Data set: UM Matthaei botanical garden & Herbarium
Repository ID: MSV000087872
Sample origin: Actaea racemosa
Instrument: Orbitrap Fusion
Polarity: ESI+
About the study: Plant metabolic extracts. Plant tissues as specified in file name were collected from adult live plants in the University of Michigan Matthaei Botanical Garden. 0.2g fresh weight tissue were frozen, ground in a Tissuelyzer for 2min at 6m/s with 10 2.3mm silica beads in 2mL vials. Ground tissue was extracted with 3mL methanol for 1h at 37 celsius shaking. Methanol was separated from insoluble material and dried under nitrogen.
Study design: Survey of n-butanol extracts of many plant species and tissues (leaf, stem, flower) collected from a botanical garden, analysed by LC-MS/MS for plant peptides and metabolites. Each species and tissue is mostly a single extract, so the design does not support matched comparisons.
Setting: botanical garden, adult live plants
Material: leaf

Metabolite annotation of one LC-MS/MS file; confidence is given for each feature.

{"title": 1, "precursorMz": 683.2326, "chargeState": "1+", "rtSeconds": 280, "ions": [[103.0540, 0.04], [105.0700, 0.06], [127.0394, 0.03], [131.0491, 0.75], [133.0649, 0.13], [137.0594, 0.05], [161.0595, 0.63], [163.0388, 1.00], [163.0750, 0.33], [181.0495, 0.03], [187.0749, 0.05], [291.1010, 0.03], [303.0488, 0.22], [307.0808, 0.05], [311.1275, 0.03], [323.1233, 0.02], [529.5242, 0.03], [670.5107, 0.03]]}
Composition C35H39O14+; not identified further.
Assigned peaks: 105.0700: C8H9+ | 131.0491: C9H7O+ | 133.0649: C9H9O+ | 137.0594: C8H9O2+ | 161.0595: C10H9O2+ | 163.0388: C9H7O3+ | 163.0750: C10H11O2+ | 187.0749: C12H11O2+ | 303.0488: C15H11O7+ | 307.0808: C15H15O7+

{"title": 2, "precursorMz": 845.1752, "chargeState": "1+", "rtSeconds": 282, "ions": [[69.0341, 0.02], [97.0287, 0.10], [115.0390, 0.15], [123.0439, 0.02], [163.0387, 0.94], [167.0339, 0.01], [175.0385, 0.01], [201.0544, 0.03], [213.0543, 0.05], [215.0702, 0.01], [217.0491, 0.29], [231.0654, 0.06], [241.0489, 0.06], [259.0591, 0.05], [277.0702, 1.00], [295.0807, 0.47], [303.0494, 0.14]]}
Composition C38H37O22+; not identified further.
Assigned peaks: 97.0287: C5H5O2+ | 115.0390: C5H7O3+ | 163.0387: C9H7O3+ | 213.0543: C13H9O3+ | 217.0491: C12H9O4+ | 231.0654: C13H11O4+ | 241.0489: C14H9O4+ | 259.0591: C14H11O5+ | 277.0702: C14H13O6+ | 295.0807: C14H15O7+ | 303.0494: C15H11O7+

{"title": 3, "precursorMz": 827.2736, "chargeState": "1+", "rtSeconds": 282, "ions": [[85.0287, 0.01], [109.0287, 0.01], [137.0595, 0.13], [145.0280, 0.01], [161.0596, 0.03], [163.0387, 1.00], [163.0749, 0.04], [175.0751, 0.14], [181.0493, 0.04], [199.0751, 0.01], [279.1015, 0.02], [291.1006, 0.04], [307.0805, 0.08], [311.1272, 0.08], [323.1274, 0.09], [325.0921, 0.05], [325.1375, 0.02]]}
Composition C39H48NaO18+; not identified further. This ion alone may not settle the call.
Assigned peaks: 137.0595: C8H9O2+ | 163.0387: C9H7O3+ | 163.0749: C10H11O2+ | 175.0751: C11H11O2+ | 323.1274: C20H19O4+ | 325.0921: C15H17O8+

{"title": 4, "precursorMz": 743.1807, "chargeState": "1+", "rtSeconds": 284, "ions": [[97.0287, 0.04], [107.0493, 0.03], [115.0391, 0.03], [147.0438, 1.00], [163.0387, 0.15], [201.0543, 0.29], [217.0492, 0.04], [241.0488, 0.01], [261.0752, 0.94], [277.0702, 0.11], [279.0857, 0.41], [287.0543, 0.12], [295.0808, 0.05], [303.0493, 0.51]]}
Composition C35H35O18+; not identified further. Likely class: Flavonoids.
Assigned peaks: 97.0287: C5H5O2+ | 147.0438: C9H7O2+ | 163.0387: C9H7O3+ | 201.0543: C12H9O3+ | 261.0752: C14H13O5+ | 277.0702: C14H13O6+ | 279.0857: C14H15O6+ | 287.0543: C15H11O6+ | 295.0808: C14H15O7+ | 303.0493: C15H11O7+

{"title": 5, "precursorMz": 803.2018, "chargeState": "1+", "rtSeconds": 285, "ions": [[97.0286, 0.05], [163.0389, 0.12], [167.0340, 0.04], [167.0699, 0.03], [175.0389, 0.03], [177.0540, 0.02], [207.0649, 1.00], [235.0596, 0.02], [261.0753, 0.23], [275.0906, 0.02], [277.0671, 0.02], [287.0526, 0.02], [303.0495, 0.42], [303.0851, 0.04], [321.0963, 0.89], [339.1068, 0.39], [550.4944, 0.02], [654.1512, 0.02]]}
Composition C37H39O20+; not identified further. Likely class: Flavonoids.
Assigned peaks: 97.0286: C5H5O2+ | 163.0389: C9H7O3+ | 167.0340: C8H7O4+ | 207.0649: C11H11O4+ | 261.0753: C14H13O5+ | 303.0495: C15H11O7+ | 321.0963: C16H17O7+ | 339.1068: C16H19O8+

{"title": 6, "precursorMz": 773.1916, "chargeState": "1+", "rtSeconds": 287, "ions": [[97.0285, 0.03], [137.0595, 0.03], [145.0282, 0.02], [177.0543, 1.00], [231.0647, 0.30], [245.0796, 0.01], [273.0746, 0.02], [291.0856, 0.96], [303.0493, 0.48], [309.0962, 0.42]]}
Composition C36H37O19+; not identified further.
Assigned peaks: 177.0543: C10H9O3+ | 231.0647: C13H11O4+ | 291.0856: C15H15O6+ | 303.0493: C15H11O7+ | 309.0962: C15H17O7+

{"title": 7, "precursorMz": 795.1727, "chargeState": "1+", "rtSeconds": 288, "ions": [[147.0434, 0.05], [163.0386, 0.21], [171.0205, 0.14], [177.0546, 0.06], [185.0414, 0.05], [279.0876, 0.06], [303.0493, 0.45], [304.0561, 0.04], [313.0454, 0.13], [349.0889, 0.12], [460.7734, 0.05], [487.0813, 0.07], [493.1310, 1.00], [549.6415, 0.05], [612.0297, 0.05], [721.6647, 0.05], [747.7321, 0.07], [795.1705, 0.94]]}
C36H36NaO19+; most likely C36H36O19 as [M+Na]+. No structure assigned.
Assigned peaks: 147.0434: C9H7O2+ | 163.0386: C9H7O3+ | 177.0546: C10H9O3+ | 185.0414: C6H10NaO5+ | 279.0876: C14H15O6+ | 349.0889: C15H18NaO8+ | 795.1705: C36H36NaO19+ precursor
Chance of each structure for C36H36O19 [M+Na]+: CC1OC(OCC2OC(Oc3c(-c4ccc(O)c(O)c4)oc4cc(O)cc(O)c4c3=O)C(O)C(O)C2O)C(O)C(O)C1OC(=O)C=Cc1ccc(O)c(O)c1 0.06 | CC1OC(OCC2OC(Oc3c(-c4ccc(O)c(O)c4)oc4cc(O)cc(O)c4c3=O)C(O)C(O)C2O)C(OC(=O)C=Cc2ccc(O)c(O)c2)C(O)C1O 0.04 | CC1OC(OCC2OC(Oc3cc4c(=O)cc(O)cc-4oc3-c3cc(O)c(O)c(O)c3)C(O)C(O)C2O)C(O)C(O)C1OC(=O)C=Cc1ccc(O)c(O)c1 (in silico) 0.03 | other 0.87

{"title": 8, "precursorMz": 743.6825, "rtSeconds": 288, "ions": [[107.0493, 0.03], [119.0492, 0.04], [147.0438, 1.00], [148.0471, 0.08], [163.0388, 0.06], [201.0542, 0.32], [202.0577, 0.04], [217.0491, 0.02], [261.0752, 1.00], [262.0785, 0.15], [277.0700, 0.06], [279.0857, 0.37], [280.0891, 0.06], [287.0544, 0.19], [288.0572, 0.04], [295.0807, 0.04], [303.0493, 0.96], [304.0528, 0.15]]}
No annotation.

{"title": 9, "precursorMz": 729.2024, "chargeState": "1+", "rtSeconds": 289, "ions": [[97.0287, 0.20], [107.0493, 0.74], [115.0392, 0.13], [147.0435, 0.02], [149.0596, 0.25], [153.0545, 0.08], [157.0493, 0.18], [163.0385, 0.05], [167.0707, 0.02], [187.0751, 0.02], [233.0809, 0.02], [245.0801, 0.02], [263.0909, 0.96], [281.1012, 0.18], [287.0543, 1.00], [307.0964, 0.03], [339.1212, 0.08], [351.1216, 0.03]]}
Composition C35H37O17+; not identified further.
Assigned peaks: 97.0287: C5H5O2+ | 107.0493: C7H7O+ | 115.0392: C5H7O3+ | 149.0596: C9H9O2+ | 153.0545: C8H9O3+ | 157.0493: C7H9O4+ | 163.0385: C9H7O3+ | 263.0909: C14H15O5+ | 281.1012: C14H17O6+ | 287.0543: C15H11O6+ | 339.1212: C20H19O5+

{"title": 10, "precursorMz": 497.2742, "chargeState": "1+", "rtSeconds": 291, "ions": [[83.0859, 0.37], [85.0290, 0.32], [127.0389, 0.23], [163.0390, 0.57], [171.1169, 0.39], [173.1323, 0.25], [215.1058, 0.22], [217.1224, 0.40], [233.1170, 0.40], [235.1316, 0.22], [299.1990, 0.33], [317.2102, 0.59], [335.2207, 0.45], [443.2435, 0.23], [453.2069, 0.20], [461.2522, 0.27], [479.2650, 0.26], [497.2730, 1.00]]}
Composition C26H41O9+; not identified further.
Assigned peaks: 83.0859: C6H11+ | 85.0290: C4H5O2+ | 127.0389: C6H7O3+ | 163.0390: C9H7O3+ | 171.1169: C13H15+ | 173.1323: C13H17+ | 215.1058: C14H15O2+ | 217.1224: C14H17O2+ | 233.1170: C14H17O3+ | 317.2102: C20H29O3+ (C6H12O6 lost) | 335.2207: C20H31O4+ (C6H10O5 lost) | 443.2435: C26H35O6+ (3 H2O lost) | 461.2522: C26H37O7+ (2 H2O lost) | 479.2650: C26H39O8+ (H2O lost) | 497.2730: C26H41O9+ precursor

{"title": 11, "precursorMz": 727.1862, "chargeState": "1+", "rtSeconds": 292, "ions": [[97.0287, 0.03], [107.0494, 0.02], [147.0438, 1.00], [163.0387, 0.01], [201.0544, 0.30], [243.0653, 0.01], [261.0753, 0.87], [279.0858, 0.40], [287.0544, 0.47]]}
Composition C35H35O17+; not identified further.
Assigned peaks: 147.0438: C9H7O2+ | 201.0544: C12H9O3+ | 261.0753: C14H13O5+ | 279.0858: C14H15O6+ | 287.0544: C15H11O6+

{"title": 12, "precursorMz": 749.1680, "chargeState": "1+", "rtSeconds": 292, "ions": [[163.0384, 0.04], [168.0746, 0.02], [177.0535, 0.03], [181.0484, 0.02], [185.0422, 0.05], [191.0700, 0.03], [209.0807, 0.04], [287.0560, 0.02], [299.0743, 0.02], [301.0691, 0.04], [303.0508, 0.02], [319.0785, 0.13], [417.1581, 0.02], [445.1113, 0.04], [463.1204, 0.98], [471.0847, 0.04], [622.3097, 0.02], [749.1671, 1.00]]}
C35H34NaO17+; most likely C35H34O17 as [M+Na]+. No structure assigned.
Assigned peaks: 185.0422: C6H10NaO5+ | 301.0691: C14H14NaO6+ | 319.0785: C14H16NaO7+ | 749.1671: C35H34NaO17+ precursor

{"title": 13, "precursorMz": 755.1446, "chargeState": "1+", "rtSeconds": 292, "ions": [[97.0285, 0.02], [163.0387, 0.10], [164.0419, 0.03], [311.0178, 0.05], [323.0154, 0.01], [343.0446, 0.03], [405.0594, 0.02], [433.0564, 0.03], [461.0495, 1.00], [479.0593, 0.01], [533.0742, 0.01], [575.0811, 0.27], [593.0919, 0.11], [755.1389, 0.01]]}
Best formula C35H30O19 as [M+H]+; not identified further.
Assigned peaks: 163.0387: C9H7O3+ | 461.0495: C24H13O10+ | 575.0811: C29H19O13+ (C6H12O6 lost) | 593.0919: C29H21O14+ (C6H10O5 lost) | 755.1389: C35H31O19+ precursor

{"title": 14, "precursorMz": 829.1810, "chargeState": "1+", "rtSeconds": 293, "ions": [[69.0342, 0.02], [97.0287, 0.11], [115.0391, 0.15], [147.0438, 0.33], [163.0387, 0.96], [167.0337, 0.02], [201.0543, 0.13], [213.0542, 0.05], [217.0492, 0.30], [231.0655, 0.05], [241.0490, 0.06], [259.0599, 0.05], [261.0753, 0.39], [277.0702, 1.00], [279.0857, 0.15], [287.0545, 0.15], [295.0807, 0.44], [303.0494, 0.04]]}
Composition C38H37O21+; not identified further.
Assigned peaks: 97.0287: C5H5O2+ | 115.0391: C5H7O3+ | 147.0438: C9H7O2+ | 163.0387: C9H7O3+ | 201.0543: C12H9O3+ | 213.0542: C13H9O3+ | 217.0492: C12H9O4+ | 231.0655: C13H11O4+ | 241.0490: C14H9O4+ | 259.0599: C14H11O5+ | 261.0753: C14H13O5+ | 277.0702: C14H13O6+ | 279.0857: C14H15O6+ | 287.0545: C15H11O6+ | 295.0807: C14H15O7+

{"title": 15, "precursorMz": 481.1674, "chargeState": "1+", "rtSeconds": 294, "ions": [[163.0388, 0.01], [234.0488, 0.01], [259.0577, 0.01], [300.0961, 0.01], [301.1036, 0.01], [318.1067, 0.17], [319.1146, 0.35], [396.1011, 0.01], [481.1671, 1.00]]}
C21H30NaO11+; most likely C21H30O11 as [M+Na]+. No structure assigned.
Assigned peaks: 318.1067: C15H19NaO6+• | 319.1146: C15H20NaO6+ (C6H10O5 lost) | 481.1671: C21H30NaO11+ precursor

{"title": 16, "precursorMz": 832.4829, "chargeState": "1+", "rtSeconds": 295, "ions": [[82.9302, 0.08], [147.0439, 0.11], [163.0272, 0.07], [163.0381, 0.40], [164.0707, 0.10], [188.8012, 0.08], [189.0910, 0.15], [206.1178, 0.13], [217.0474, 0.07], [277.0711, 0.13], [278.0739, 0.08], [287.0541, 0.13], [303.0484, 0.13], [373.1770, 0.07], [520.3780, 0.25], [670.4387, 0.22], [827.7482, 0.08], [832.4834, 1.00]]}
Unknown.

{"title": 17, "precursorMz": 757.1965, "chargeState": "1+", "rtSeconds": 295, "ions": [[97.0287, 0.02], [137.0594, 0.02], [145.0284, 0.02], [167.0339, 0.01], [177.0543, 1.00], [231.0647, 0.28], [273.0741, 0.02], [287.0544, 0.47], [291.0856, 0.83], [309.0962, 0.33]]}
Composition C36H37O18+; not identified further. Likely class: Flavonoids.
Assigned peaks: 177.0543: C10H9O3+ | 231.0647: C13H11O4+ | 287.0544: C15H11O6+ | 291.0856: C15H15O6+ | 309.0962: C15H17O7+

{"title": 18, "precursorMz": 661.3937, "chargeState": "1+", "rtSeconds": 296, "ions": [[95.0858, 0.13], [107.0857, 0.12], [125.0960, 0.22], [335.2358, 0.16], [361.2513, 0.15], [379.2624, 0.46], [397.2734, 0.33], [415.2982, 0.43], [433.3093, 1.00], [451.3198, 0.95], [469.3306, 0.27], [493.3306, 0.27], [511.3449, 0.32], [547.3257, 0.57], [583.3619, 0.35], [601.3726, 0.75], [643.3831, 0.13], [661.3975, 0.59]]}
Composition C37H57O10+; not identified further.
Assigned peaks: 95.0858: C7H11+ | 107.0857: C8H11+ | 125.0960: C8H13O+ | 335.2358: C24H31O+ | 361.2513: C26H33O+ | 379.2624: C26H35O2+ | 397.2734: C26H37O3+ | 433.3093: C30H41O2+ | 451.3198: C30H43O3+ | 469.3306: C30H45O4+ (C7H12O6 lost) | 493.3306: C32H45O4+ (C5H12O6 lost) | 511.3449: C32H47O5+ (C5H10O5 lost) | 547.3257: C31H47O8+ (C6H10O2 lost) | 583.3619: C35H51O7+ (C2H6O3 lost) | 601.3726: C35H53O8+ (C2H4O2 lost) | 643.3831: C37H55O9+ (H2O lost) | 661.3975: C37H57O10+ precursor

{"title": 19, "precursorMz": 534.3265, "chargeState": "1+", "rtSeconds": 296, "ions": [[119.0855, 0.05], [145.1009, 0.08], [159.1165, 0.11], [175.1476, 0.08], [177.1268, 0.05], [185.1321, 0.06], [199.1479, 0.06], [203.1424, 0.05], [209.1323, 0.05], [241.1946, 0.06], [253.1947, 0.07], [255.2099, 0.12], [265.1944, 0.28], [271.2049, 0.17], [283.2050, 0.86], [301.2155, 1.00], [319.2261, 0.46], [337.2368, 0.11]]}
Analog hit: Atractyloside A | CC(C)(OC1OC(CO)C(O)C(O)C1O)C1CCC(O)(CO)C2CC(=O)C(C)(O)C2C1 | [M+NH4]+ | delta +68.0626 | +C5H8. Ion C26H48NO10+, neutral C26H44O10. Treat the relationship as a lead only.
Assigned peaks: 119.0855: C9H11+ | 145.1009: C11H13+ | 159.1165: C12H15+ | 175.1476: C13H19+ | 177.1268: C12H17O+ | 185.1321: C14H17+ | 199.1479: C15H19+ | 203.1424: C14H19O+ | 241.1946: C18H25+ | 255.2099: C19H27+ | 265.1944: C20H25+ | 271.2049: C19H27O+ | 283.2050: C20H27O+ | 337.2368: C20H33O4+ (C6H15NO6 lost)

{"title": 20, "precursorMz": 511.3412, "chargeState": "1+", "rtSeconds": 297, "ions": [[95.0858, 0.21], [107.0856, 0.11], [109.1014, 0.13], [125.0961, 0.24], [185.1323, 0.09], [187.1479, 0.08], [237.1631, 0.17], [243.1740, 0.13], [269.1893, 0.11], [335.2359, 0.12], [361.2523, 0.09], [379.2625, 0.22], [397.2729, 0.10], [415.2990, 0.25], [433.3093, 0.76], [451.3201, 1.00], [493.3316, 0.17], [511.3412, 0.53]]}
Composition C32H47O5+; not identified further.
Assigned peaks: 95.0858: C7H11+ | 107.0856: C8H11+ | 109.1014: C8H13+ | 125.0961: C8H13O+ | 185.1323: C14H17+ | 187.1479: C14H19+ | 237.1631: C18H21+ | 243.1740: C17H23O+ | 269.1893: C19H25O+ | 335.2359: C24H31O+ (C8H16O4 lost) | 361.2523: C26H33O+ (C6H14O4 lost) | 379.2625: C26H35O2+ (C6H12O3 lost) | 397.2729: C26H37O3+ (C6H10O2 lost) | 415.2990: C30H39O+ (C2H8O4 lost) | 433.3093: C30H41O2+ (C2H6O3 lost) | 451.3201: C30H43O3+ (C2H4O2 lost) | 493.3316: C32H45O4+ (H2O lost) | 511.3412: C32H47O5+ precursor
